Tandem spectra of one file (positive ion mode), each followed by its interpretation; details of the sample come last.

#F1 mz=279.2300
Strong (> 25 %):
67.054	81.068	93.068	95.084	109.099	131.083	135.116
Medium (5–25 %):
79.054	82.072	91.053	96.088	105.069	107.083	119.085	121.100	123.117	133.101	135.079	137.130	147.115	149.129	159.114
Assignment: The ion is C18H31O2+. Likely class: Fatty Acyls. (p = 1.00). Elutes at 424 s.
Peak assignments: m/z 67.054 C5H7+; m/z 79.054 C6H7+; m/z 81.068 C6H9+; m/z 91.053 C7H7+; m/z 93.068 C7H9+; m/z 95.084 C7H11+; m/z 105.069 C8H9+; m/z 107.083 C8H11+; m/z 109.099 C8H13+; m/z 119.085 C9H11+; m/z 121.100 C9H13+; m/z 123.117 C9H15+; m/z 131.083 C10H11+; m/z 133.101 C10H13+; m/z 135.079 C9H11O+; m/z 135.116 C10H15+; m/z 147.115 C11H15+

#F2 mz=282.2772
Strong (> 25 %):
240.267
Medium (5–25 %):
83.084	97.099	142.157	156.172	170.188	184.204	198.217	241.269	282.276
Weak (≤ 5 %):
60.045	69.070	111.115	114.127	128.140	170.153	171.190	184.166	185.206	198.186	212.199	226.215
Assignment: The ion is C18H36NO+. (p = 1.00). Elutes at 508 s.
Peak assignments: m/z 69.070 C5H9+; m/z 83.084 C6H11+; m/z 97.099 C7H13+; m/z 111.115 C8H15+; m/z 142.157 C9H20N+; m/z 156.172 C10H22N+; m/z 170.188 C11H24N+; m/z 184.204 C12H26N+ (loss of C6H10O); m/z 240.267 C16H34N+ (loss of C2H2O); m/z 282.276 C18H36NO+ precursor
Ranked candidates for C18H35NO [M+H]+: CCCCCCC=CCCCCCCCCNC(C)=O (in silico) (0.16); none of these (0.84)

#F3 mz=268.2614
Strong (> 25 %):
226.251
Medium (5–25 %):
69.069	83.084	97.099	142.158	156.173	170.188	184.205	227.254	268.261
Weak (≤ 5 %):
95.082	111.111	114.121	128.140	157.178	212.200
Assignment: The ion is C17H34NO+. (p = 0.98). Elutes at 485 s.
Peak assignments: m/z 69.069 C5H9+; m/z 83.084 C6H11+; m/z 97.099 C7H13+; m/z 142.158 C9H20N+; m/z 156.173 C10H22N+; m/z 170.188 C11H24N+ (loss of C6H10O); m/z 184.205 C12H26N+ (loss of C5H8O); m/z 226.251 C15H32N+ (loss of C2H2O); m/z 268.261 C17H34NO+ precursor
Ranked candidates for C17H33NO [M+H]+: CCCCC=CCCCCCCCCCNC(C)=O (in silico) (0.10); none of these (0.90)

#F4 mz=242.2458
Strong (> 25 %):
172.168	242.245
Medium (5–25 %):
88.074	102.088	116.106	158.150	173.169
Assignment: C15H32NO+; most likely C15H31NO as [M+H]+. No structure assigned. Likely class: Fatty Acyls. (p = 1.00). Elutes at 444 s.
Peak assignments: m/z 88.074 C4H10NO+; m/z 116.106 C6H14NO+; m/z 172.168 C10H22NO+ (loss of C5H10); m/z 242.245 C15H32NO+ precursor
Ranked candidates for C15H31NO [M+H]+: N-pentyldecanamide, CCCCCCCCCC(=O)NCCCCC (0.12); N-(3-methylbutyl)decanamide, CCCCCCCCCC(=O)NCCC(C)C (0.08); CCCCCCCCCC(=O)NCC(C)CC (in silico) (0.06); 8-methyl-N-pentylnonanamide, CCCCCNC(=O)CCCCCCC(C)C (0.04); none of these (0.70)

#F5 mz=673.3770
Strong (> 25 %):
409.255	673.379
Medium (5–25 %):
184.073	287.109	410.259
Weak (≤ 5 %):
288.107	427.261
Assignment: Unassigned. Elutes at 467 s.

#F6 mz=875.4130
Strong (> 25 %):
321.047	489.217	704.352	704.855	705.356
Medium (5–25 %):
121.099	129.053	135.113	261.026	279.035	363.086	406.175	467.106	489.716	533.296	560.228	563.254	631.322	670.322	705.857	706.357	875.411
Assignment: Not annotated. Elutes at 351 s.

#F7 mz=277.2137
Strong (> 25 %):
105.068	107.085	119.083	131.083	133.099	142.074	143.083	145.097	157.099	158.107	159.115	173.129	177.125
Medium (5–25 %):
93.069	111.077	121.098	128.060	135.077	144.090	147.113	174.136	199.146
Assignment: The ion is C18H29O2+. (p = 0.99). Elutes at 361 s.
Peak assignments: m/z 93.069 C7H9+; m/z 105.068 C8H9+; m/z 107.085 C8H11+; m/z 131.083 C10H11+; m/z 133.099 C10H13+; m/z 143.083 C11H11+; m/z 159.115 C12H15+; m/z 173.129 C13H17+; m/z 177.125 C12H17O+; m/z 199.146 C15H19+ (loss of C3H10O2)
Ranked candidates for C18H28O2 [M+H]+: 19 norandrosterone, CC12CCC3C4CCC(O)CC4CCC3C1CCC2=O (0.06); COCC1(C)CCCC2(C)C3=C(CCC(=O)C3)CCC12 (0.04); none of these (0.90)

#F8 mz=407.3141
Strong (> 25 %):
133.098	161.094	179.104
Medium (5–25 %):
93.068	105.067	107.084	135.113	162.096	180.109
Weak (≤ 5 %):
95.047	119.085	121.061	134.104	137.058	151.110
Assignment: C25H43O4+; most likely C25H42O4 as [M+H]+. No structure assigned. (p = 0.92). Elutes at 575 s.
Peak assignments: m/z 93.068 C7H9+; m/z 107.084 C8H11+; m/z 119.085 C9H11+; m/z 161.094 C11H13O+; m/z 179.104 C11H15O2+
Ranked candidates for C25H42O4 [M+H]+: CCCCCCCCCCCCCC(=O)OC1CC(C)(C)C2=CC(=O)OC2(C)C1 (in silico) (0.21); none of these (0.79)

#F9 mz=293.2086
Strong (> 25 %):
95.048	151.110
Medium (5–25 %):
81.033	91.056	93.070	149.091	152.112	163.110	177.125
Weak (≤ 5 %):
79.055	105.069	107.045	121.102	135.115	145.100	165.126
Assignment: The ion is C18H29O3+. (p = 1.00). Elutes at 459 s.
Peak assignments: m/z 81.033 C5H5O+; m/z 93.070 C7H9+; m/z 95.048 C6H7O+; m/z 105.069 C8H9+; m/z 145.100 C11H13+; m/z 151.110 C10H15O+; m/z 163.110 C11H15O+; m/z 177.125 C12H17O+
Ranked candidates for C18H28O3 [M+H]+: CCCCCc1ccc(C=CCCCCCCC(=O)O)o1 (in silico) (0.12); none of these (0.88)

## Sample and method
Source given for the study: food metagenome
Instrument: maXis
Sample metadata: method: C18 reverse phase UHPLC, ESI positive, Bruker maXis impact HD; material: Other_vegetables_spices_mix_NFS; setting: solid material, frozen; food category: food_source_plant; extract: ethanol-water (19:1)
Title: GFOP - Food - Beverage - Data set 1
